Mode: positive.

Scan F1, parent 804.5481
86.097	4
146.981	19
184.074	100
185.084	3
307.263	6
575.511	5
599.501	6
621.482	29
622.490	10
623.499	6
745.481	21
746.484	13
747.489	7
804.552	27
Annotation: Composition C44H80NNaO8P+; not identified further. Likely class: Glycerophospholipids. tR 600 s.
Assigned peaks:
m/z 86.097 C5H12N+
m/z 146.981 C2H5NaO4P+
m/z 307.263 C20H35O2+
m/z 622.490 C35H70NNaO4P+
m/z 745.481 C41H71NaO8P+
m/z 746.484 C41H72NaO8P+•
m/z 747.489 C41H73NaO8P+
m/z 804.552 C44H80NNaO8P+ precursor

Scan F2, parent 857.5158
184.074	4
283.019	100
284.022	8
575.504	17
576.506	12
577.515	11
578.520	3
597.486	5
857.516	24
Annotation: C43H79NaO13P+; most likely C43H79O13P as [M+Na]+. No structure assigned. Likely class: Glycerophospholipids. tR 607 s.
Assigned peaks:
m/z 283.019 C6H13NaO9P+
m/z 577.515 C35H70NaO4+
m/z 857.516 C43H79NaO13P+ precursor

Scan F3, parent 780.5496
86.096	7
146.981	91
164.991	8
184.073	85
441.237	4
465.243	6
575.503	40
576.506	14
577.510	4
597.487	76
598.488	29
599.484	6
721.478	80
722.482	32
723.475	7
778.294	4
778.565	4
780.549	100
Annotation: Composition C42H80NNaO8P+; not identified further. tR 737 s.
Assigned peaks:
m/z 86.096 C5H12N+
m/z 146.981 C2H5NaO4P+
m/z 441.237 C21H39NaO6P+
m/z 721.478 C39H71NaO8P+
m/z 780.549 C42H80NNaO8P+ precursor

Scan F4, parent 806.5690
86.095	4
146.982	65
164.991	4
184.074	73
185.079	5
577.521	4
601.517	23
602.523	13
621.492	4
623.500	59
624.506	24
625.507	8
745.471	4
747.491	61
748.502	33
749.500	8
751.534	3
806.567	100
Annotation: C46H81NO8P+; most likely C46H80NO8P as [M+H]+. No structure assigned. tR 792 s.
Assigned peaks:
m/z 184.074 C5H15NO4P+
m/z 601.517 C39H69O4+
m/z 748.502 C43H73O8P+•
m/z 749.500 C42H72NO8P+•
m/z 806.567 C46H81NO8P+ precursor

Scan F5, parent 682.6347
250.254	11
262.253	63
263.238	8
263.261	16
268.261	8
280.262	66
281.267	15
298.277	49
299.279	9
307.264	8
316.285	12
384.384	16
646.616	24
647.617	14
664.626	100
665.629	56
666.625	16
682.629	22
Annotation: C42H84NO5+; most likely C42H83NO5 as [M+H]+. No structure assigned. tR 599 s.
Assigned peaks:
m/z 262.253 C18H32N+
m/z 280.262 C18H34NO+
m/z 307.264 C20H35O2+
m/z 316.285 C18H38NO3+
m/z 384.384 C24H50NO2+
m/z 646.616 C42H80NO3+
m/z 664.626 C42H82NO4+
m/z 682.629 C42H84NO5+ precursor

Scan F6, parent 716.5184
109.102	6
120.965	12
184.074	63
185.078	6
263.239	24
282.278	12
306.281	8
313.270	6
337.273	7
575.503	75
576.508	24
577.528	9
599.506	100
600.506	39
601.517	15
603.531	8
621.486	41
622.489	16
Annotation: Composition C39H75NO8P+; not identified further. tR 639 s.
Assigned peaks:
m/z 184.074 C5H15NO4P+
m/z 282.278 C18H36NO+
m/z 337.273 C21H37O3+
m/z 575.503 C37H67O4+
m/z 621.486 C34H70O7P+

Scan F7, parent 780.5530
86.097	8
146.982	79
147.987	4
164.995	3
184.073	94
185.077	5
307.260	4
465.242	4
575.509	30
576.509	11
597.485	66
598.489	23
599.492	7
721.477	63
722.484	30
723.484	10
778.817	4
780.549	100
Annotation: Composition C42H80NNaO8P+; not identified further. tR 783 s.
Assigned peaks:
m/z 86.097 C5H12N+
m/z 146.982 C2H5NaO4P+
m/z 307.260 C18H36NaO2+
m/z 575.509 C40H65NO+•
m/z 721.477 C39H71NaO8P+
m/z 722.484 C39H72NaO8P+•
m/z 780.549 C42H80NNaO8P+ precursor

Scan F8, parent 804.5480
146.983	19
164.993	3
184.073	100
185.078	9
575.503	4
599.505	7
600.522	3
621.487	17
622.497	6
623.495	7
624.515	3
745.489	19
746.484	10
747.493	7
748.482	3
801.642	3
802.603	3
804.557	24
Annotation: Lipid PC 38:7 (C46H78NO8P, [M+H]+); chains and positions are not fixed. tR 598 s.
Assigned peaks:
m/z 146.983 C4H4O4P+
m/z 184.073 C5H15NO4P+
m/z 575.503 C37H67O4+
m/z 599.505 C39H67O4+
m/z 746.484 C43H71O8P+•
m/z 747.493 C43H72O8P+
m/z 804.557 C46H79NO8P+ precursor

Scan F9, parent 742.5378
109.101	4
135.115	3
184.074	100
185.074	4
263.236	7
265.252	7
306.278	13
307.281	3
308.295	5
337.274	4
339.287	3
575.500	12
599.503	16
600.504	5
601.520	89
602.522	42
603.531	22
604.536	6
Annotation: Composition C41H77NO8P+; not identified further. tR 601 s.
Assigned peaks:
m/z 109.101 C8H13+
m/z 184.074 C5H15NO4P+
m/z 265.252 C18H33O+
m/z 306.278 C20H36NO+
m/z 308.295 C20H38NO+
m/z 337.274 C21H37O3+
m/z 575.500 C37H67O4+
m/z 599.503 C39H67O4+
m/z 601.520 C39H69O4+

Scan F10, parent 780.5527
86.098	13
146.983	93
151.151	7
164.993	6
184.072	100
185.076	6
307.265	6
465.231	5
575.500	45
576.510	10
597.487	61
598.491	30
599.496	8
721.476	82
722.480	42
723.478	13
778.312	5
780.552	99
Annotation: Composition C42H80NNaO8P+; not identified further. tR 770 s.
Assigned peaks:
m/z 164.993 C2H7NaO5P+
m/z 184.072 C9H12O4+•
m/z 721.476 C39H71NaO8P+
m/z 780.552 C42H80NNaO8P+ precursor

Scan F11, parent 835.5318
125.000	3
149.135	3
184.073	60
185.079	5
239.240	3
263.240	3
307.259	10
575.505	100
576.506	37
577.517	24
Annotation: Unknown. tR 646 s.

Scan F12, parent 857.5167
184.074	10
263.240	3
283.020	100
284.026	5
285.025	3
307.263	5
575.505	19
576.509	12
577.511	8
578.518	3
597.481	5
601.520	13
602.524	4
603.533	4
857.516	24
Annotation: C43H79NaO13P+; most likely C43H79O13P as [M+Na]+. No structure assigned. Likely class: Glycerophospholipids. tR 635 s.
Assigned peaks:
m/z 184.074 C9H12O4+•
m/z 283.020 C6H13NaO9P+
m/z 307.263 C20H35O2+
m/z 575.505 C37H67O4+
m/z 857.516 C43H79NaO13P+ precursor

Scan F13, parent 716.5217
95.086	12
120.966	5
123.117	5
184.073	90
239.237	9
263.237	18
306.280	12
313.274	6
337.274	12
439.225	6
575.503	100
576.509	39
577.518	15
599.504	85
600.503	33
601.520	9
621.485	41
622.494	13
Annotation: Composition C39H75NO8P+; not identified further. tR 622 s.
Assigned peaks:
m/z 95.086 C7H11+
m/z 123.117 C9H15+
m/z 184.073 C5H15NO4P+
m/z 239.237 C16H31O+
m/z 306.280 C20H36NO+
m/z 313.274 C19H37O3+
m/z 337.274 C21H37O3+
m/z 575.503 C37H67O4+
m/z 577.518 C37H69O4+
m/z 621.485 C34H70O7P+
m/z 622.494 C37H69NO4P+

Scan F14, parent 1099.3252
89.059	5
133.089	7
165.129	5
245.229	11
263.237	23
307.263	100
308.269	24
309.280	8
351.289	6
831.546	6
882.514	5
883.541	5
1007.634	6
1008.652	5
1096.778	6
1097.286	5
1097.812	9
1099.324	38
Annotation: Not annotated. tR 785 s.

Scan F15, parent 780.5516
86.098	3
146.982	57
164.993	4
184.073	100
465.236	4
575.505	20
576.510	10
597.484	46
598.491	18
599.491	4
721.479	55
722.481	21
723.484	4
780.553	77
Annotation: Composition C42H80NNaO8P+; not identified further. tR 785 s.
Assigned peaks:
m/z 146.982 C2H5NaO4P+
m/z 164.993 C2H7NaO5P+
m/z 575.505 C37H67O4+
m/z 598.491 C33H70NNaO4P+
m/z 721.479 C39H71NaO8P+

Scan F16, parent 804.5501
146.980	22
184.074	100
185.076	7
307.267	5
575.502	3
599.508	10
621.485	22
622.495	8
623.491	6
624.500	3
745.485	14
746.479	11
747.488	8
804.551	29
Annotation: Lipid PC 38:7 (C46H78NO8P, [M+H]+); chains and positions are not fixed. tR 593 s.
Assigned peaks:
m/z 184.074 C5H15NO4P+
m/z 746.479 C42H69NO8P+
m/z 804.551 C46H79NO8P+ precursor

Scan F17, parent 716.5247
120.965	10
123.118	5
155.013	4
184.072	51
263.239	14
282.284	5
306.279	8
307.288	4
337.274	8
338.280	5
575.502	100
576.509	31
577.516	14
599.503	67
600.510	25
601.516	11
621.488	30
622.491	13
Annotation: Composition C39H75NO8P+; not identified further. tR 619 s.
Assigned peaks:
m/z 184.072 C5H15NO4P+
m/z 306.279 C20H36NO+
m/z 337.274 C21H37O3+
m/z 575.502 C37H67O4+
m/z 576.509 C33H71NO4P+
m/z 577.516 C37H69O4+
m/z 600.510 C35H71NO4P+

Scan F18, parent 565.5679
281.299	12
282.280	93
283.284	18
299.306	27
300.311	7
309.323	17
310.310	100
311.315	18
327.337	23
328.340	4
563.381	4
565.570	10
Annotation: C36H73N2O2+; most likely C36H72N2O2 as [M+H]+. No structure assigned. tR 785 s.
Assigned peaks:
m/z 282.280 C18H36NO+
m/z 299.306 C18H39N2O+
m/z 310.310 C20H40NO+
m/z 327.337 C20H43N2O+
m/z 565.570 C36H73N2O2+ precursor
Structure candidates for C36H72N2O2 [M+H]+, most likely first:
N-[2-(hexadecanoylamino)ethyl]octadecanamide, CCCCCCCCCCCCCCCCCC(=O)NCCNC(=O)CCCCCCCCCCCCCCC: 0.56
none of these: 0.44

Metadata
MS platform: maXis
Sample: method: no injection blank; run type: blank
Title: GFOP - Food - Plate15 grain
Repository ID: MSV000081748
